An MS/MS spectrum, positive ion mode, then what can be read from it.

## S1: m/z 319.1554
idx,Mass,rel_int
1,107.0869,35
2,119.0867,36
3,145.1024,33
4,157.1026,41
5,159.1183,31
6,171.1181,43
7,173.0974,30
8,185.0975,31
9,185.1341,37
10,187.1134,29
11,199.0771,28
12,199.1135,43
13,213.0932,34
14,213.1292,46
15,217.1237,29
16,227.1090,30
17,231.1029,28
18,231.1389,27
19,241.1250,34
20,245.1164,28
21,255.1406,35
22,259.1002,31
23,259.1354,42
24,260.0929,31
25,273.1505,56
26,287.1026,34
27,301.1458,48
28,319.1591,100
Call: C18H23O5+; most likely C18H22O5 as [M+H]+. No structure assigned. tR 6.4 min.
Peaks: 107.0869 C8H11+ | 119.0867 C9H11+ | 157.1026 C12H13+ | 159.1183 C12H15+ | 171.1181 C13H15+ | 173.0974 C12H13O+ | 185.0975 C13H13O+ | 185.1341 C14H17+ | 187.1134 C13H15O+ | 199.0771 C13H11O2+ | 199.1135 C14H15O+ | 213.0932 C14H13O2+ | 213.1292 C15H17O+ | 217.1237 C14H17O2+ | 227.1090 C15H15O2+ (loss of C3H8O3) | 231.1029 C14H15O3+ (loss of C4H8O2) | 241.1250 C16H17O2+ (loss of C2H6O3) | 255.1406 C17H19O2+ (loss of CH2O2 + H2O) | 259.1354 C16H19O3+ (loss of C2H4O2) | 273.1505 C17H21O3+ (loss of CH2O2) | 301.1458 C18H21O4+ (loss of H2O) | 319.1591 C18H23O5+ precursor

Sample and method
Listed for the study as a whole: Synechococcus, environmental samples
Instrument: Q Exactive
Run details: method: Pos mode, MS2
Project: Dissolved organic matter and algal extract Interlab Study 2021
